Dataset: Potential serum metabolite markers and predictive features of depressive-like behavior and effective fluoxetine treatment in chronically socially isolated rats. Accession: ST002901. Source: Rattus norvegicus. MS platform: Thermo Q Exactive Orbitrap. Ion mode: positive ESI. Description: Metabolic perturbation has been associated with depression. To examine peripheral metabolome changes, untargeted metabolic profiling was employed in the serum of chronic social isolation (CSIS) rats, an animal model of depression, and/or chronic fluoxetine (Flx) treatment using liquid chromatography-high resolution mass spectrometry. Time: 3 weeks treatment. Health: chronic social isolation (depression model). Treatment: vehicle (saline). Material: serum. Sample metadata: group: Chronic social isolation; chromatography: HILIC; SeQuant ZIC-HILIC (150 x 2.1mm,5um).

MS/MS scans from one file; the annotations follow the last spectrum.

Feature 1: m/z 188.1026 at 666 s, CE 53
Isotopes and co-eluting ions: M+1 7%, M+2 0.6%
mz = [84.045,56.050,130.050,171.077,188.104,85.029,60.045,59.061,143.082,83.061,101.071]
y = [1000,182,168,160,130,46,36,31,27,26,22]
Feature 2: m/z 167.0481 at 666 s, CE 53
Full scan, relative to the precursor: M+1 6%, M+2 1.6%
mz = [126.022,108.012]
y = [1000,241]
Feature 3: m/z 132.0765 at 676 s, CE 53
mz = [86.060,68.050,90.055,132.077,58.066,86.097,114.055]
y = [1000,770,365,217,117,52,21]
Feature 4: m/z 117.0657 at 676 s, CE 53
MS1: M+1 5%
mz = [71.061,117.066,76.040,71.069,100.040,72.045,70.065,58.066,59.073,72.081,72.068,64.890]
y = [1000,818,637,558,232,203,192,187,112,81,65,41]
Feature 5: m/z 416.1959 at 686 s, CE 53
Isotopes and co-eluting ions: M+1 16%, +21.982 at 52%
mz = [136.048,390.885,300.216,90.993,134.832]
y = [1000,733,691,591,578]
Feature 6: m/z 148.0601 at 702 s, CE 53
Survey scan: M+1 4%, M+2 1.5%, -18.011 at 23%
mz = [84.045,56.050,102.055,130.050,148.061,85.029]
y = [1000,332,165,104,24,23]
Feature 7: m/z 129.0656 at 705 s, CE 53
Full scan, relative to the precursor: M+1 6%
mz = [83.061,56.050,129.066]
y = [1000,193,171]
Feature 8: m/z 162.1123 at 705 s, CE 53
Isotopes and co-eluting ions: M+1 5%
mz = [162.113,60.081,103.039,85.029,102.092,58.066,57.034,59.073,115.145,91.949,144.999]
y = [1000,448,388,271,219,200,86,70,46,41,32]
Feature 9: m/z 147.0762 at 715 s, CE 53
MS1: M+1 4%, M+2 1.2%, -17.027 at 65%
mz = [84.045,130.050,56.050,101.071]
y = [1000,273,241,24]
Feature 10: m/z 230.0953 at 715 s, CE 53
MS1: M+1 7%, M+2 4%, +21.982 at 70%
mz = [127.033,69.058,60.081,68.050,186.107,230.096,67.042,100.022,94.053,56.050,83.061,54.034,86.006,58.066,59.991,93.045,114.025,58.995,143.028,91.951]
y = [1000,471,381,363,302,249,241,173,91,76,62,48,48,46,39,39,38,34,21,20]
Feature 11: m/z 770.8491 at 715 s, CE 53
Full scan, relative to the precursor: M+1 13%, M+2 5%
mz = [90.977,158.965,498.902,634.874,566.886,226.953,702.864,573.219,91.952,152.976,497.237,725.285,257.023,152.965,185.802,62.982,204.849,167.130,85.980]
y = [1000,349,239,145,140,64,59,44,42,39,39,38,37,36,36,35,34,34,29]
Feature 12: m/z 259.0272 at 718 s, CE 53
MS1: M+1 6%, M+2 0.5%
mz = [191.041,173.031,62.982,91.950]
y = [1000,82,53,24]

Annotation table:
1 (188.1026): Likely formula C7H13N3O3 ([M+H]+, ion C7H14N3O3+). Likely class: Carboxylic acids and derivatives.
Peak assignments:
- 56.050 C3H6N+
- 84.045 C4H6NO+
- 85.029 C4H5O2+
- 130.050 C5H8NO3+
- 171.077 C7H11N2O3+
- 188.104 precursor
Structure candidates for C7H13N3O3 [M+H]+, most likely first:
- 0.16 CC(=N)NC(=O)CCC(N)C(=O)O (in silico)
- 0.06 5-amino-2-(1-aminoethylideneamino)-5-oxopentanoic acid, CC(N)=NC(CCC(N)=O)C(=O)O
- 0.05 N-acetyl-2-aminopentanediamide, CC(=O)NC(=O)C(N)CCC(N)=O
- 0.04 CC(=O)NC(CCC(=N)N)C(=O)O (in silico)
- 0.69 none of these
2 (167.0481): The ion is C4H11N2O3S+. Likely class: Organic sulfonic acids and derivatives.
Peak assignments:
- 108.012 C2H6NO2S+
- 126.022 C2H8NO3S+
3 (132.0765): Creatine, C4H9N3O2, [M+H]+, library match (level 2). SMILES CN(CC(=O)O)C(=N)N Stereochemistry is not determined. (Organic acids and derivatives / Carboxylic acids and derivatives).
Peak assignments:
- 58.066 C3H8N+
- 90.055 C3H8NO2+
- 132.077 precursor
4 (117.0657): The ion is C4H9N2O2+. Likely class: Carboxylic acids and derivatives.
Peak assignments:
- 58.066 C3H8N+
- 71.061 C3H7N2+
- 72.045 C3H6NO+
- 76.040 C2H6NO2+
- 100.040 C4H6NO2+
- 117.066 precursor
5 (416.1959): No annotation.
6 (148.0601): C5H9NO4, seen as [M+H]+; assigned to glutamic acid, NC(CCC(=O)O)C(=O)O. Likely class: Carboxylic acids and derivatives. Confidence 0.92.
Peak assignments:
- 56.050 C3H6N+
- 84.045 C4H6NO+
- 102.055 C4H8NO2+
- 130.050 C5H8NO3+
- 148.061 precursor
Structure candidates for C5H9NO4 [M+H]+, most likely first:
- 0.92 glutamic acid, NC(CCC(=O)O)C(=O)O
- 0.08 none of these
7 (129.0656): The ion is C5H9N2O2+. Likely class: Carboxylic acids and derivatives.
Peak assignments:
- 56.050 C3H6N+
- 83.061 C4H7N2+
- 129.066 precursor
Structure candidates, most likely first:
- 0.30 Glutamine, NC(=O)CCC(N)C(=O)O as [M+H-H2O]+
- 0.17 2-Amino-4-cyanobutanoic acid, N#CCCC(N)C(=O)O as [M+H]+
- 0.06 5-amino-3,4-dihydro-2H-pyrrole-2-carboxylic acid, NC1=NC(C(=O)O)CC1 as [M+H]+
- 0.47 none of these
8 (162.1123): The ion is C7H16NO3+. Likely class: Organonitrogen compounds. Confidence 1.00.
Peak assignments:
- 57.034 C3H5O+
- 58.066 C3H8N+
- 60.081 C3H10N+
- 85.029 C4H5O2+
- 102.092 C5H12NO+
- 103.039 C4H7O3+
- 162.113 precursor
9 (147.0762): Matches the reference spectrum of Glutamine. Formula C5H10N2O3, ion [M+H]+, structure N=C(O)CCC(N)C(=O)O. Class: Organic acids and derivatives / Carboxylic acids and derivatives.
Peak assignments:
- 56.050 C3H6N+
- 84.045 C4H6NO+
- 101.071 C4H9N2O+
- 130.050 C5H8NO3+
10 (230.0953): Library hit: Ergothioneine; C9H16N3O2S; [M]+; [N+](C)(C)(C)C(Cc1c[nH]c(=S)[nH]1)C(=O)O. (Organic acids and derivatives / Carboxylic acids and derivatives).
Peak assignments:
- 56.050 C3H6N+
- 58.066 C3H8N+
- 58.995 C2H3S+
- 59.991 CH2NS+
- 60.081 C3H10N+ protonated trimethylamine
- 68.050 C4H6N+
- 83.061 C4H7N2+
- 86.006 C3H4NS+
- 93.045 C5H5N2+
- 100.022 C4H6NS+
- 127.033 C5H7N2S+
- 143.028 C5H7N2OS+
- 186.107 C8H16N3S+
- 230.096 precursor
11 (770.8491): Unknown.
12 (259.0272): No annotation.
